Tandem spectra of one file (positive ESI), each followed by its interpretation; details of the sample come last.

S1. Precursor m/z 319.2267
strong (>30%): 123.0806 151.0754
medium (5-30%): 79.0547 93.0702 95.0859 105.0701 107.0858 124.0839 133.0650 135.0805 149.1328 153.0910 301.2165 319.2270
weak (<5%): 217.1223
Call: Composition C20H31O3+; not identified further. Estimated probability 0.99. Retention 1337 s.
Peaks: m/z 319.2270 precursor; m/z 301.2165 C20H29O2+; m/z 217.1223 C14H17O2+; m/z 153.0910 C9H13O2+; m/z 151.0754 C9H11O2+; m/z 149.1328 C11H17+; m/z 135.0805 C9H11O+; m/z 133.0650 C9H9O+; m/z 123.0806 C8H11O+; m/z 107.0858 C8H11+; m/z 105.0701 C8H9+; m/z 95.0859 C7H11+; m/z 93.0702 C7H9+; m/z 79.0547 C6H7+

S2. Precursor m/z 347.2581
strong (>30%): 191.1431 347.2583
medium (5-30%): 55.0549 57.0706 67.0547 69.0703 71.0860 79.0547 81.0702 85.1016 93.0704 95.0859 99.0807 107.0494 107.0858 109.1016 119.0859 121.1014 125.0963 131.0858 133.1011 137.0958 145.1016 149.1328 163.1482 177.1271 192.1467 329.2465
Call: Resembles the [M+H-H2O]+ spectrum of FA 18:3;O (m/z 277.2162); the precursor differs by +C4H6O. Ion formula C22H35O3+. The link is tentative. Retention 1339 s.
Peaks: m/z 347.2583 precursor; m/z 191.1431 C13H19O+; m/z 177.1271 C12H17O+; m/z 163.1482 C12H19+; m/z 149.1328 C11H17+; m/z 145.1016 C11H13+; m/z 137.0958 C9H13O+; m/z 133.1011 C10H13+; m/z 131.0858 C10H11+; m/z 125.0963 C8H13O+; m/z 121.1014 C9H13+; m/z 119.0859 C9H11+; m/z 109.1016 C8H13+; m/z 107.0858 C8H11+; m/z 95.0859 C7H11+; m/z 93.0704 C7H9+; m/z 81.0702 C6H9+; m/z 79.0547 C6H7+; m/z 69.0703 C5H9+; m/z 67.0547 C5H7+; m/z 57.0706 C4H9+; m/z 55.0549 C4H7+

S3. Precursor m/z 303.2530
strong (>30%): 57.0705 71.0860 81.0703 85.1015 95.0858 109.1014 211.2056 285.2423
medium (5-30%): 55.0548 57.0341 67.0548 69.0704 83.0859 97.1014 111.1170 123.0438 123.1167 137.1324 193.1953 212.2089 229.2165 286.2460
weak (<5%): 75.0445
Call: MG 14:0, C17H34O4, [M+H]+ (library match). (monoacylglycerol). Retention 1339 s.
Peaks: m/z 285.2423 C17H33O3+; m/z 229.2165 C14H29O2+; m/z 211.2056 C14H27O+; m/z 193.1953 C14H25+; m/z 137.1324 C10H17+; m/z 123.1167 C9H15+; m/z 111.1170 C8H15+; m/z 109.1014 C8H13+; m/z 97.1014 C7H13+; m/z 95.0858 C7H11+; m/z 85.1015 C6H13+; m/z 83.0859 C6H11+; m/z 81.0703 C6H9+; m/z 75.0445 C3H7O2+; m/z 71.0860 C5H11+; m/z 69.0704 C5H9+; m/z 67.0548 C5H7+; m/z 57.0705 C4H9+; m/z 57.0341 C3H5O+; m/z 55.0548 C4H7+

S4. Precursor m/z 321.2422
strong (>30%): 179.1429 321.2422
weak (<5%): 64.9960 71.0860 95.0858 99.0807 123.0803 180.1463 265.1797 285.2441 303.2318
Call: Composition C20H33O3+; not identified further. Estimated probability 1.00. Retention 1343 s.
Peaks: m/z 321.2422 precursor; m/z 303.2318 C20H31O2+; m/z 265.1797 C16H25O3+; m/z 179.1429 C12H19O+; m/z 123.0803 C8H11O+; m/z 99.0807 C6H11O+; m/z 95.0858 C7H11+; m/z 71.0860 C5H11+

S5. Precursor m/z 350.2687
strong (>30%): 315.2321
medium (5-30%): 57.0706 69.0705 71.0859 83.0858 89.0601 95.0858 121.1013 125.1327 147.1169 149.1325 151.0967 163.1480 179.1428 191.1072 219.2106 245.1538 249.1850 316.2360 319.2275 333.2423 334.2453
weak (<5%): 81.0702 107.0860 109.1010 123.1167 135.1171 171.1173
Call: Composition C21H36NO3+; not identified further. Estimated probability 1.00. Retention 1347 s.
Peaks: m/z 333.2423 C21H33O3+; m/z 319.2275 C20H31O3+; m/z 315.2321 C21H31O2+; m/z 249.1850 C16H25O2+; m/z 219.2106 C16H27+; m/z 191.1072 C12H15O2+; m/z 179.1428 C12H19O+; m/z 171.1173 C13H15+; m/z 163.1480 C12H19+; m/z 149.1325 C11H17+; m/z 147.1169 C11H15+; m/z 135.1171 C10H15+; m/z 125.1327 C9H17+; m/z 123.1167 C9H15+; m/z 121.1013 C9H13+; m/z 109.1010 C8H13+; m/z 107.0860 C8H11+; m/z 95.0858 C7H11+; m/z 83.0858 C6H11+; m/z 81.0702 C6H9+; m/z 71.0859 C5H11+; m/z 69.0705 C5H9+; m/z 57.0706 C4H9+

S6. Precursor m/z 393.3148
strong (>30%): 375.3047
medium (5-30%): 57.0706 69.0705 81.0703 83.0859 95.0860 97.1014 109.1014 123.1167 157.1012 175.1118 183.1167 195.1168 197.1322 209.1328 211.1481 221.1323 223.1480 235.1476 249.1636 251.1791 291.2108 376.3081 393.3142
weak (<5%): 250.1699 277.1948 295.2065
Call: Best ion formula, uncertain: C28H41O+. Estimated probability 0.78. Retention 1348 s.
Peaks: m/z 393.3142 precursor; m/z 375.3047 C28H39+; m/z 295.2065 C21H27O+; m/z 291.2108 C22H27+; m/z 277.1948 C21H25+; m/z 251.1791 C19H23+; m/z 249.1636 C19H21+; m/z 223.1480 C17H19+; m/z 221.1323 C17H17+; m/z 211.1481 C16H19+; m/z 209.1328 C16H17+; m/z 197.1322 C15H17+; m/z 195.1168 C15H15+; m/z 183.1167 C14H15+; m/z 175.1118 C12H15O+; m/z 157.1012 C12H13+; m/z 123.1167 C9H15+; m/z 109.1014 C8H13+; m/z 97.1014 C7H13+; m/z 95.0860 C7H11+; m/z 83.0859 C6H11+; m/z 81.0703 C6H9+; m/z 69.0705 C5H9+; m/z 57.0706 C4H9+

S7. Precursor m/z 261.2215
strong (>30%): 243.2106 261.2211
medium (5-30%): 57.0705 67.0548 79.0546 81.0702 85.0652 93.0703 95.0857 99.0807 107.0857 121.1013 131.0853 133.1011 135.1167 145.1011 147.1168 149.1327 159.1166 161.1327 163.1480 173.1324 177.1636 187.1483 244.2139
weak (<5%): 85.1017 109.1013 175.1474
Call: Composition C18H29O+; not identified further. Estimated probability 1.00. Retention 1350 s.
Peaks: m/z 261.2211 precursor; m/z 243.2106 C18H27+; m/z 187.1483 C14H19+; m/z 177.1636 C13H21+; m/z 173.1324 C13H17+; m/z 163.1480 C12H19+; m/z 161.1327 C12H17+; m/z 159.1166 C12H15+; m/z 149.1327 C11H17+; m/z 147.1168 C11H15+; m/z 145.1011 C11H13+; m/z 135.1167 C10H15+; m/z 133.1011 C10H13+; m/z 131.0853 C10H11+; m/z 121.1013 C9H13+; m/z 109.1013 C8H13+; m/z 107.0857 C8H11+; m/z 99.0807 C6H11O+; m/z 95.0857 C7H11+; m/z 93.0703 C7H9+; m/z 85.1017 C6H13+; m/z 85.0652 C5H9O+; m/z 81.0702 C6H9+; m/z 79.0546 C6H7+; m/z 67.0548 C5H7+; m/z 57.0705 C4H9+

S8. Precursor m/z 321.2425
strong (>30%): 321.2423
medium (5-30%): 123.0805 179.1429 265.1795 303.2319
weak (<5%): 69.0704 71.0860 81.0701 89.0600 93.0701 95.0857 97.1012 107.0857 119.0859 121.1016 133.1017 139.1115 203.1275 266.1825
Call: Composition C20H33O3+; not identified further. Estimated probability 1.00. Retention 1350 s.
Peaks: m/z 321.2423 precursor; m/z 303.2319 C20H31O2+; m/z 265.1795 C16H25O3+; m/z 179.1429 C12H19O+; m/z 139.1115 C9H15O+; m/z 133.1017 C10H13+; m/z 123.0805 C8H11O+; m/z 121.1016 C9H13+; m/z 119.0859 C9H11+; m/z 107.0857 C8H11+; m/z 97.1012 C7H13+; m/z 95.0857 C7H11+; m/z 93.0701 C7H9+; m/z 81.0701 C6H9+; m/z 71.0860 C5H11+; m/z 69.0704 C5H9+

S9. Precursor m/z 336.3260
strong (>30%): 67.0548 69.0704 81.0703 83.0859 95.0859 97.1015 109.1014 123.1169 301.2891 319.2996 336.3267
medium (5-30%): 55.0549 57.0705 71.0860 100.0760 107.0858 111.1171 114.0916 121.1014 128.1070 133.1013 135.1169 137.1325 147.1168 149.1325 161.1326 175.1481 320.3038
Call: C22H42NO+; most likely C22H41NO as [M+H]+. No structure assigned. Estimated probability 0.93. Retention 1352 s.
Peaks: m/z 336.3267 precursor; m/z 319.2996 C22H39O+; m/z 301.2891 C22H37+; m/z 175.1481 C13H19+; m/z 161.1326 C12H17+; m/z 149.1325 C11H17+; m/z 147.1168 C11H15+; m/z 137.1325 C10H17+; m/z 135.1169 C10H15+; m/z 133.1013 C10H13+; m/z 128.1070 C7H14NO+; m/z 123.1169 C9H15+; m/z 121.1014 C9H13+; m/z 114.0916 C6H12NO+; m/z 111.1171 C8H15+; m/z 109.1014 C8H13+; m/z 107.0858 C8H11+; m/z 100.0760 C5H10NO+; m/z 97.1015 C7H13+; m/z 95.0859 C7H11+; m/z 83.0859 C6H11+; m/z 81.0703 C6H9+; m/z 71.0860 C5H11+; m/z 69.0704 C5H9+; m/z 67.0548 C5H7+; m/z 57.0705 C4H9+; m/z 55.0549 C4H7+

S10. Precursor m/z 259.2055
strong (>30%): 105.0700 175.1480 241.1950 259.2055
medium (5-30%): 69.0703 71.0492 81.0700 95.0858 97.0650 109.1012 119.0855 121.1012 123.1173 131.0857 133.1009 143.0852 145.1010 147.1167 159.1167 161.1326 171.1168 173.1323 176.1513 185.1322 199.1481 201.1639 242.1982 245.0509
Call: Composition C18H27O+; not identified further. Class: Fatty Acyls. Estimated probability 1.00. Retention 1354 s.
Peaks: m/z 259.2055 precursor; m/z 241.1950 C18H25+; m/z 201.1639 C15H21+; m/z 199.1481 C15H19+; m/z 185.1322 C14H17+; m/z 175.1480 C13H19+; m/z 173.1323 C13H17+; m/z 171.1168 C13H15+; m/z 161.1326 C12H17+; m/z 159.1167 C12H15+; m/z 147.1167 C11H15+; m/z 145.1010 C11H13+; m/z 143.0852 C11H11+; m/z 133.1009 C10H13+; m/z 131.0857 C10H11+; m/z 123.1173 C9H15+; m/z 121.1012 C9H13+; m/z 119.0855 C9H11+; m/z 109.1012 C8H13+; m/z 105.0700 C8H9+; m/z 97.0650 C6H9O+; m/z 95.0858 C7H11+; m/z 81.0700 C6H9+; m/z 71.0492 C4H7O+; m/z 69.0703 C5H9+

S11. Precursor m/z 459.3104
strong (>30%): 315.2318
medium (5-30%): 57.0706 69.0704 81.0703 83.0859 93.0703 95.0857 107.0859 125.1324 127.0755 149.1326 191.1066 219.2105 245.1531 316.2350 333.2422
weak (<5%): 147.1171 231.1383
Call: Composition C28H43O5+; not identified further. Class: Prenol lipids. Estimated probability 0.98. Retention 1356 s.
Peaks: m/z 333.2422 C21H33O3+; m/z 315.2318 C21H31O2+; m/z 231.1383 C15H19O2+; m/z 219.2105 C16H27+; m/z 191.1066 C12H15O2+; m/z 149.1326 C11H17+; m/z 147.1171 C11H15+; m/z 127.0755 C7H11O2+; m/z 125.1324 C9H17+; m/z 107.0859 C8H11+; m/z 95.0857 C7H11+; m/z 93.0703 C7H9+; m/z 83.0859 C6H11+; m/z 81.0703 C6H9+; m/z 69.0704 C5H9+; m/z 57.0706 C4H9+

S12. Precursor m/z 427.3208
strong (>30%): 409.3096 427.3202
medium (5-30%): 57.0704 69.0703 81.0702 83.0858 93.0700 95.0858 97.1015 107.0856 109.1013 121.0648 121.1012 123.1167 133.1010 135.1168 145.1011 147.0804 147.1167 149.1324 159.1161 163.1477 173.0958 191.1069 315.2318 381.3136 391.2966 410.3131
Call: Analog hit: Ergosterol peroxide | CC(C)C(C)C=CC(C)C1CCC2C1(C)CCC1C23C=CC2(CC(O)CCC12C)OO3 | [M+H]+ | delta -2.0157 | -H2. That gives C28H42O3 ([M+H]+). Treat the relationship as a lead only. Retention 1361 s.
Peaks: m/z 427.3202 precursor; m/z 409.3096 C28H41O2+; m/z 191.1069 C12H15O2+; m/z 173.0958 C12H13O+; m/z 163.1477 C12H19+; m/z 149.1324 C11H17+; m/z 147.1167 C11H15+; m/z 147.0804 C10H11O+; m/z 145.1011 C11H13+; m/z 135.1168 C10H15+; m/z 133.1010 C10H13+; m/z 123.1167 C9H15+; m/z 121.1012 C9H13+; m/z 121.0648 C8H9O+; m/z 109.1013 C8H13+; m/z 107.0856 C8H11+; m/z 97.1015 C7H13+; m/z 95.0858 C7H11+; m/z 93.0700 C7H9+; m/z 83.0858 C6H11+; m/z 81.0702 C6H9+; m/z 69.0703 C5H9+; m/z 57.0704 C4H9+

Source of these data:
Organism or sample type: Pavona decussata
MS platform: ThermoTM Q-ExactiveTM mass spectrometer
Preparation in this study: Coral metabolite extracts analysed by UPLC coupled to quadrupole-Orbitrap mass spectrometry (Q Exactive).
Sample metadata: material: coral
Study: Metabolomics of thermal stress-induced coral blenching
